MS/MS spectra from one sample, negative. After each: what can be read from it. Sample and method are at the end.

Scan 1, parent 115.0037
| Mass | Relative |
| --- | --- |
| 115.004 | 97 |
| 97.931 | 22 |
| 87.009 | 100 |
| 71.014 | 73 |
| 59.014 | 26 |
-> Ion C4H3O4-, likely [M-H]- of C4H4O4; structure open. Estimated probability 0.99. Collision energy 27.5.
Peak assignments: 59.014 C2H3O2- (loss of C2O2) | 71.014 C3H3O2- (loss of CO2) | 87.009 C3H3O3- (loss of CO) | 115.004 C4H3O4- precursor
Structure candidates for C4H4O4 [M-H]-, most likely first: 2-formyloxyprop-2-enoic acid, C=C(OC=O)C(=O)O 8% | 3,3-dihydroxyfuran-2-one, O=C1OC=CC1(O)O 7% | Formylpyruvate, O=CCC(=O)C(=O)O 4% | not listed 81%

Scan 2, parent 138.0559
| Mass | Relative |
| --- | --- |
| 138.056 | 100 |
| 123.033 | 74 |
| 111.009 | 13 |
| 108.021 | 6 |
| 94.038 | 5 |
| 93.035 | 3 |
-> The ion is C7H8NO2-. Estimated probability 1.00. Collision energy 27.5.
Peak assignments: 93.035 C6H5O- (loss of CH3NO) | 123.033 C6H5NO2-• | 138.056 C7H8NO2- precursor

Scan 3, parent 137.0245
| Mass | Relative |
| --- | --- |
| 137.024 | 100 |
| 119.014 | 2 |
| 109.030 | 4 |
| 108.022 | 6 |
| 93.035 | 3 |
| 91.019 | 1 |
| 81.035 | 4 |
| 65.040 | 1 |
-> The ion is C7H5O3-. Class: Organooxygen compounds. Estimated probability 1.00. Collision energy 27.5.
Peak assignments: 65.040 C5H5- (loss of C2O3) | 81.035 C5H5O- (loss of C2O2) | 93.035 C6H5O- (loss of CO2) | 108.022 C6H4O2-• | 109.030 C6H5O2- (loss of CO) | 137.024 C7H5O3- precursor

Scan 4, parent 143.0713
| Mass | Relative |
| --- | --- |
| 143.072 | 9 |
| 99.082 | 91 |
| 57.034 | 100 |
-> Ion C7H11O3-, likely [M-H]- of C7H12O3; structure open. Estimated probability 0.98. Collision energy 27.5.
Peak assignments: 57.034 C3H5O- (loss of C4H6O2) | 99.082 C6H11O- (loss of CO2) | 143.072 C7H11O3- precursor

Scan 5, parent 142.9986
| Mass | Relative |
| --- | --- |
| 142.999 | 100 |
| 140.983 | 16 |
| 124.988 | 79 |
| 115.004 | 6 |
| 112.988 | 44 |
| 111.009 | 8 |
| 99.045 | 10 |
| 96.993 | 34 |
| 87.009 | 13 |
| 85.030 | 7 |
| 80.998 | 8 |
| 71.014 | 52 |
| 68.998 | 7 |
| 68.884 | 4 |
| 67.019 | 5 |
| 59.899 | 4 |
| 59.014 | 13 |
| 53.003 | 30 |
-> The ion is C5H3O5-. Estimated probability 1.00. Collision energy 27.5.
Peak assignments: 53.003 C3HO- (loss of C2H2O4) | 59.014 C2H3O2- (loss of C3O3) | 68.998 C3HO2- (loss of C2H2O3) | 71.014 C3H3O2- (loss of C2O3) | 80.998 C4HO2- (loss of CH2O3) | 87.009 C3H3O3- (loss of C2O2) | 96.993 C4HO3- (loss of CH2O2) | 112.988 C4HO4- (loss of CH2O) | 115.004 C4H3O4- (loss of CO) | 142.999 C5H3O5- precursor

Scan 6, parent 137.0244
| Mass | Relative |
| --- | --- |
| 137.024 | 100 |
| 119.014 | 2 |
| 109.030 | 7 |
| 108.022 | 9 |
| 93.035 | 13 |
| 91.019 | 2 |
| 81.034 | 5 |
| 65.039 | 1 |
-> The ion is C7H5O3-. Class: Organooxygen compounds. Estimated probability 1.00. Collision energy 27.5.
Peak assignments: 65.039 C5H5- (loss of C2O3) | 81.034 C5H5O- (loss of C2O2) | 93.035 C6H5O- (loss of CO2) | 108.022 C6H4O2-• | 109.030 C6H5O2- (loss of CO) | 137.024 C7H5O3- precursor

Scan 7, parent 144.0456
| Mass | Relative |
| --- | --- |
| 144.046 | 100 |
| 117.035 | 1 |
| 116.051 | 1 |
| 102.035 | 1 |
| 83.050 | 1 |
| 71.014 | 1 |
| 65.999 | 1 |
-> Ion C9H6NO-, likely [M-H]- of C9H7NO; structure open. Estimated probability 0.95. Collision energy 27.5.
Peak assignments: 65.999 C3NO- (loss of C6H6) | 102.035 C7H4N- (loss of C2H2O) | 116.051 C8H6N- (loss of CO) | 117.035 C8H5O- (loss of HCN) | 144.046 C9H6NO- precursor
Structure candidates for C9H7NO [M-H]-, most likely first: Benzoylacetonitrile, N#CCC(=O)c1ccccc1 29% | 4-Hydroxyquinoline, Oc1ccnc2ccccc12 10% | not listed 61%

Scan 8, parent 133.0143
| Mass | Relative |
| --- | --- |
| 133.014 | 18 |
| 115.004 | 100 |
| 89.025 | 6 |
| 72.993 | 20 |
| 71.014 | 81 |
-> The ion is C4H5O5-. Class: Hydroxy acids and derivatives. Estimated probability 1.00. Collision energy 27.5.
Peak assignments: 71.014 C3H3O2- (loss of CH2O3) | 72.993 C2HO3- (loss of C2H4O2) | 89.025 C3H5O3- (loss of CO2) | 115.004 C4H3O4- (loss of H2O) | 133.014 C4H5O5- precursor

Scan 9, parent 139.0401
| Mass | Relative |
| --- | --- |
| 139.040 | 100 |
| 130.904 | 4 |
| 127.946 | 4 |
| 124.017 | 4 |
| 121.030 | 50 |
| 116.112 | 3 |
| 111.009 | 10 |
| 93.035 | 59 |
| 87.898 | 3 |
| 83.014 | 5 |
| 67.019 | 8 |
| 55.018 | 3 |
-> The ion is C7H7O3-. Class: Phenols. Estimated probability 1.00. Collision energy 27.5.
Peak assignments: 55.018 C3H3O- (loss of C4H4O2) | 67.019 C4H3O- (loss of C3H4O2) | 83.014 C4H3O2- (loss of C3H4O) | 93.035 C6H5O- (loss of CH2O2) | 111.009 C5H3O3- (loss of C2H4) | 121.030 C7H5O2- (loss of H2O) | 139.040 C7H7O3- precursor

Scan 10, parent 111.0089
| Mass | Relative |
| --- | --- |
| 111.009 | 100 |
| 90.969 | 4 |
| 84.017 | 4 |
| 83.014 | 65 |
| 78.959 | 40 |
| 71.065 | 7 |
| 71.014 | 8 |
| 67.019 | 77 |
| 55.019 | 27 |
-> Ion C5H3O3-, likely [M-H]- of C5H4O3; structure open. Estimated probability 1.00. Collision energy 27.5.
Peak assignments: 55.019 C3H3O- (loss of C2O2) | 67.019 C4H3O- (loss of CO2) | 83.014 C4H3O2- (loss of CO) | 111.009 C5H3O3- precursor
Structure candidates for C5H4O3 [M-H]-, most likely first: 3-hydroxy-2H-pyran-2-one, O=c1occcc1O 30% | 5-hydroxyfuran-2-carbaldehyde, O=Cc1ccc(O)o1 11% | 3-hydroxyfuran-2-carbaldehyde, O=Cc1occc1O 6% | 5-hydroxypyran-2-one, O=c1ccc(O)co1 5% | 5-hydroxycyclopent-3-ene-1,2-dione, O=C1C=CC(O)C1=O (in silico) 3% | not listed 45%

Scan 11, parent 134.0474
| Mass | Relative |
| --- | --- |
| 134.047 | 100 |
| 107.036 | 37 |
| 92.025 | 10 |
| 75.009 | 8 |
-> Adenine, Nc1nc[nH]c2ncnc1-2; C5H5N5, [M-H]-. No standard was run. Estimated probability 0.93. Collision energy 27.5.
Peak assignments: 92.025 C4H2N3- (loss of CH2N2) | 107.036 C4H3N4- (loss of HCN) | 134.047 C5H4N5- precursor
Structure candidates for C5H5N5 [M-H]-, most likely first: Adenine, Nc1nc[nH]c2ncnc1-2 93% | not listed 7%

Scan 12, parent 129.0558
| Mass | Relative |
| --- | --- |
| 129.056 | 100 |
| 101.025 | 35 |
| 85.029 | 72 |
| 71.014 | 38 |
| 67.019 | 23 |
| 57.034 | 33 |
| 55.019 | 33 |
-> The ion is C6H9O3-. Estimated probability 1.00. Collision energy 27.5.
Peak assignments: 55.019 C3H3O- (loss of C3H6O2) | 57.034 C3H5O- (loss of C3H4O2) | 67.019 C4H3O- (loss of C2H6O2) | 71.014 C3H3O2- (loss of C3H6O) | 85.029 C4H5O2- (loss of C2H4O) | 101.025 C4H5O3- (loss of C2H4) | 129.056 C6H9O3- precursor

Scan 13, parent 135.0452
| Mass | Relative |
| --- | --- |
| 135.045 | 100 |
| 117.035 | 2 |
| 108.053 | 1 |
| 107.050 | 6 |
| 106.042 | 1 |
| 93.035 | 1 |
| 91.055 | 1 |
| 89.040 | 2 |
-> The ion is C8H7O2-. Class: Phenols. Estimated probability 1.00. Collision energy 27.5.
Peak assignments: 89.040 C7H5- (loss of CH2O2) | 91.055 C7H7- (loss of CO2) | 93.035 C6H5O- (loss of C2H2O) | 106.042 C7H6O-• | 107.050 C7H7O- (loss of CO) | 117.035 C8H5O- (loss of H2O) | 135.045 C8H7O2- precursor

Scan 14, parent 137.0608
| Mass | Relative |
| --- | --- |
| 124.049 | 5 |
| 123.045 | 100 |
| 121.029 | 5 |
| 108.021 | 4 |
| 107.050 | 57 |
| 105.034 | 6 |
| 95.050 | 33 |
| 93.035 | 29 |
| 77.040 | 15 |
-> The ion is C8H9O2-. Class: Benzene and substituted derivatives. Estimated probability 0.95. Collision energy 27.5.
Peak assignments: 77.040 C6H5- (loss of C2H4O2) | 93.035 C6H5O- (loss of C2H4O) | 95.050 C6H7O- (loss of C2H2O) | 105.034 C7H5O- (loss of CH4O) | 107.050 C7H7O- (loss of CH2O) | 121.029 C7H5O2- (loss of CH4) | 123.045 C7H7O2- (loss of CH2)

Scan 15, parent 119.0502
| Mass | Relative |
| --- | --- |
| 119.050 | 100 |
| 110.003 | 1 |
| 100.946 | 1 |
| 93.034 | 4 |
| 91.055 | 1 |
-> Ion C8H7O-, likely [M-H]- of C8H8O; structure open. Estimated probability 0.93. Collision energy 27.5.
Peak assignments: 91.055 C7H7- (loss of CO) | 93.034 C6H5O- (loss of C2H2) | 119.050 C8H7O- precursor
Structure candidates for C8H8O [M-H]-, most likely first: 2-Ethenylphenol, C=Cc1ccccc1O 23% | 4-Vinylphenol, [H]C=Cc1ccc(O)cc1 9% | Acetophenone, CC(=O)c1ccccc1 4% | not listed 64%

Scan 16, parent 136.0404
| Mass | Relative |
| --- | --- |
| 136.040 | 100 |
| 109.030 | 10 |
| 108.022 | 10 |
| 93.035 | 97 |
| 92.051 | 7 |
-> Ion C7H6NO2-, likely [M-H]- of C7H7NO2; structure open. Estimated probability 1.00. Collision energy 27.5.
Peak assignments: 92.051 C6H6N- (loss of CO2) | 93.035 C6H5O- (loss of HNCO) | 108.022 C6H4O2-• | 109.030 C6H5O2- (loss of HCN) | 136.040 C7H6NO2- precursor
Structure candidates for C7H7NO2 [M-H]-, most likely first: 4-Hydroxybenzamide, NC(=O)c1ccc(O)cc1 7% | 3-hydroxybenzamide, NC(=O)c1cccc(O)c1 5% | 3-(nitrosomethyl)phenol, O=NCc1cccc(O)c1 5% | salicylamide, NC(=O)c1ccccc1O 5% | Salicylaldehyde oxime, O=NCc1ccccc1O 3% | not listed 75%

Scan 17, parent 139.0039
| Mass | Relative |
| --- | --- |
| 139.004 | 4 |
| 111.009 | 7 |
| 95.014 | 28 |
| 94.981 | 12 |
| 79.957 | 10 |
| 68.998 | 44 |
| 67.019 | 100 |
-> The ion is C6H3O4-. Estimated probability 1.00. Collision energy 27.5.
Peak assignments: 67.019 C4H3O- (loss of C2O3) | 68.998 C3HO2- (loss of C3H2O2) | 95.014 C5H3O2- (loss of CO2) | 111.009 C5H3O3- (loss of CO) | 139.004 C6H3O4- precursor

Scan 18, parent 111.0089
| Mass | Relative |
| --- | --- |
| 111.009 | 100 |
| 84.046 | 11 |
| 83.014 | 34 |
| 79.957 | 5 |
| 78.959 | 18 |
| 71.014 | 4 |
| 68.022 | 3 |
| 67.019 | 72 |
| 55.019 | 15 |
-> Ion C5H3O3-, likely [M-H]- of C5H4O3; structure open. Estimated probability 0.98. Collision energy 27.5.
Peak assignments: 55.019 C3H3O- (loss of C2O2) | 67.019 C4H3O- (loss of CO2) | 83.014 C4H3O2- (loss of CO) | 111.009 C5H3O3- precursor
Structure candidates for C5H4O3 [M-H]-, most likely first: O=C1C=CC(=CO)O1 (in silico) 14% | 3-hydroxy-2H-pyran-2-one, O=c1occcc1O 8% | Citraconic anhydride, CC1=CC(=O)OC1=O 5% | not listed 73%

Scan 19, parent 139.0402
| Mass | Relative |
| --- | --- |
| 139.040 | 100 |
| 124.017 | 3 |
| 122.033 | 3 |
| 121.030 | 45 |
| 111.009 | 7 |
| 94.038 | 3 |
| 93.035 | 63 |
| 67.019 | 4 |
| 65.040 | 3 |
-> The ion is C7H7O3-. Class: Phenols. Estimated probability 1.00. Collision energy 27.5.
Peak assignments: 65.040 C5H5- (loss of C2H2O3) | 67.019 C4H3O- (loss of C3H4O2) | 93.035 C6H5O- (loss of CH2O2) | 111.009 C5H3O3- (loss of C2H4) | 121.030 C7H5O2- (loss of H2O) | 139.040 C7H7O3- precursor

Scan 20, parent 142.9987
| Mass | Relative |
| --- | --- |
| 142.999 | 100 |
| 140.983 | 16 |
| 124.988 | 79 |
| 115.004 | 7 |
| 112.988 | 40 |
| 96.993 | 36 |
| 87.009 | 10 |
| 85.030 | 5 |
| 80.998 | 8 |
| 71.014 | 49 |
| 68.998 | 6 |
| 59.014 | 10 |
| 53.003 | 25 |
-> The ion is C5H3O5-. Estimated probability 1.00. Collision energy 27.5.
Peak assignments: 53.003 C3HO- (loss of C2H2O4) | 59.014 C2H3O2- (loss of C3O3) | 68.998 C3HO2- (loss of C2H2O3) | 71.014 C3H3O2- (loss of C2O3) | 80.998 C4HO2- (loss of CH2O3) | 87.009 C3H3O3- (loss of C2O2) | 96.993 C4HO3- (loss of CH2O2) | 112.988 C4HO4- (loss of CH2O) | 115.004 C4H3O4- (loss of CO) | 142.999 C5H3O5- precursor

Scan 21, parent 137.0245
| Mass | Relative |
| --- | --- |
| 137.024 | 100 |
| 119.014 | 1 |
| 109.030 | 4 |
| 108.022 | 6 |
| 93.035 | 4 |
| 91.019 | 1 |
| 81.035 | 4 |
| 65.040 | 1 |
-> Level 2: 3,4-Dihydroxybenzaldehyde | C7H6O3 | [M-H]- | O=Cc1ccc(O)c(O)c1. Belongs to Organic oxygen compounds > Organooxygen compounds. Collision energy 27.5.
Peak assignments: 65.040 C5H5- (loss of C2O3) | 81.035 C5H5O- (loss of C2O2) | 93.035 C6H5O- (loss of CO2) | 108.022 C6H4O2-• | 109.030 C6H5O2- (loss of CO) | 137.024 C7H5O3- precursor

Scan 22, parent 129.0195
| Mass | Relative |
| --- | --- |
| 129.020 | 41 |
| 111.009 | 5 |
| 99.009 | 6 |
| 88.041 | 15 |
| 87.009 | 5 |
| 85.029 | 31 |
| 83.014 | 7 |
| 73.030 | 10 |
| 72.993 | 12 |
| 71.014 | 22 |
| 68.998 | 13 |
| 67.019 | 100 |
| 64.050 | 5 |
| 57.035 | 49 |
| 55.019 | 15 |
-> The ion is C5H5O4-. Estimated probability 1.00. Collision energy 27.5.
Peak assignments: 55.019 C3H3O- (loss of C2H2O3) | 57.035 C3H5O- (loss of C2O3) | 67.019 C4H3O- (loss of CH2O3) | 68.998 C3HO2- (loss of C2H4O2) | 71.014 C3H3O2- (loss of C2H2O2) | 72.993 C2HO3- (loss of C3H4O) | 73.030 C3H5O2- (loss of C2O2) | 83.014 C4H3O2- (loss of CH2O2) | 85.029 C4H5O2- (loss of CO2) | 87.009 C3H3O3- (loss of C2H2O) | 99.009 C4H3O3- (loss of CH2O) | 111.009 C5H3O3- (loss of H2O) | 129.020 C5H5O4- precursor

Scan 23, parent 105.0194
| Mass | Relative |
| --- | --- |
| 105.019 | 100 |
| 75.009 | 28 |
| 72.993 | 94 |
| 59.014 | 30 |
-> The ion is C3H5O4-. Estimated probability 1.00. Collision energy 27.5.
Peak assignments: 59.014 C2H3O2- (loss of CH2O2) | 72.993 C2HO3- (loss of CH4O) | 75.009 C2H3O3- (loss of CH2O) | 105.019 C3H5O4- precursor

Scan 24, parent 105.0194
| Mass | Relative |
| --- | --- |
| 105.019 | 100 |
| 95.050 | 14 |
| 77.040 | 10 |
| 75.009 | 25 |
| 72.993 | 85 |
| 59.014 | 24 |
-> The ion is C3H5O4-. Estimated probability 1.00. Collision energy 27.5.
Peak assignments: 59.014 C2H3O2- (loss of CH2O2) | 72.993 C2HO3- (loss of CH4O) | 75.009 C2H3O3- (loss of CH2O) | 105.019 C3H5O4- precursor

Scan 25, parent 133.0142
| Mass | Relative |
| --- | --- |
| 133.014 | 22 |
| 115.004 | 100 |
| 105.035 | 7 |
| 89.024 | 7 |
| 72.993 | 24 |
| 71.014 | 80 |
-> The ion is C4H5O5-. Class: Hydroxy acids and derivatives. Estimated probability 1.00. Collision energy 27.5.
Peak assignments: 71.014 C3H3O2- (loss of CH2O3) | 72.993 C2HO3- (loss of C2H4O2) | 89.024 C3H5O3- (loss of CO2) | 115.004 C4H3O4- (loss of H2O) | 133.014 C4H5O5- precursor

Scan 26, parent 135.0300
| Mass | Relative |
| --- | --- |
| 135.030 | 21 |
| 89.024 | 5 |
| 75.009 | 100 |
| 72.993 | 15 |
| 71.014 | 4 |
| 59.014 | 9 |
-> [M-H]- of Threonic acid (C4H8O5); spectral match. O=C(O)C(O)C(O)CO Stereochemistry is not determined. Class: Organic oxygen compounds > Organooxygen compounds. Collision energy 27.5.
Peak assignments: 59.014 C2H3O2- acetate or sugar cross-ring ion | 71.014 C3H3O2- (loss of CH2O2 + H2O) | 72.993 C2HO3- (loss of C2H6O2) | 75.009 C2H3O3- (loss of C2H4O2) | 89.024 C3H5O3- (loss of CH2O2) | 135.030 C4H7O5- precursor

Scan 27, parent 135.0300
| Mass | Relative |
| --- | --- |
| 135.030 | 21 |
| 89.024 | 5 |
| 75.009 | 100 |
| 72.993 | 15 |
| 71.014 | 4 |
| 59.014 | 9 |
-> C4H8O5, seen as [M-H]-. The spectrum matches Threonic acid, O=C(O)C(O)C(O)CO (MSI level 2). Isomers are not excluded. Compound class: Organooxygen compounds. Collision energy 27.5.
Peak assignments: 59.014 C2H3O2- acetate or sugar cross-ring ion | 71.014 C3H3O2- (loss of CH2O2 + H2O) | 72.993 C2HO3- (loss of C2H6O2) | 75.009 C2H3O3- (loss of C2H4O2) | 89.024 C3H5O3- (loss of CH2O2) | 135.030 C4H7O5- precursor

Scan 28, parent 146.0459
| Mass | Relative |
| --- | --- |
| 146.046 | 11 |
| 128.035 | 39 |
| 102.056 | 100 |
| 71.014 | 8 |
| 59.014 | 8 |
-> glutamic acid, NC(CCC(=O)O)C(=O)O; C5H9NO4, [M-H]-. No standard was run. Class: Carboxylic acids and derivatives. Estimated probability 0.94. Collision energy 27.5.
Peak assignments: 59.014 C2H3O2- acetate or sugar cross-ring ion | 71.014 C3H3O2- (loss of C2H5NO2) | 102.056 C4H8NO2- (loss of CO2) | 128.035 C5H6NO3- (loss of H2O) | 146.046 C5H8NO4- precursor
Structure candidates for C5H9NO4 [M-H]-, most likely first: glutamic acid, NC(CCC(=O)O)C(=O)O 94% | not listed 6%

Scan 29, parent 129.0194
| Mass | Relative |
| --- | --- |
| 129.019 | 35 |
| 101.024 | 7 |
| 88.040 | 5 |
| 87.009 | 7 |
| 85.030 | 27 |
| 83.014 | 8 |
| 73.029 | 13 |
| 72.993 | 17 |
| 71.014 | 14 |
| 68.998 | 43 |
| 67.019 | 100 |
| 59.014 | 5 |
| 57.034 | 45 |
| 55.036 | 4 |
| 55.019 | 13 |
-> The ion is C5H5O4-. Estimated probability 1.00. Collision energy 27.5.
Peak assignments: 55.019 C3H3O- (loss of C2H2O3) | 57.034 C3H5O- (loss of C2O3) | 59.014 C2H3O2- (loss of C3H2O2) | 67.019 C4H3O- (loss of CH2O3) | 68.998 C3HO2- (loss of C2H4O2) | 71.014 C3H3O2- (loss of C2H2O2) | 72.993 C2HO3- (loss of C3H4O) | 73.029 C3H5O2- (loss of C2O2) | 83.014 C4H3O2- (loss of CH2O2) | 85.030 C4H5O2- (loss of CO2) | 87.009 C3H3O3- (loss of C2H2O) | 101.024 C4H5O3- (loss of CO) | 129.019 C5H5O4- precursor

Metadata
Organism listed for the study: Bletilla striata
Acquired on: Q Exactive
Study: Reference metabolome of Bletilla striata, several tissues, redundant spectra removed
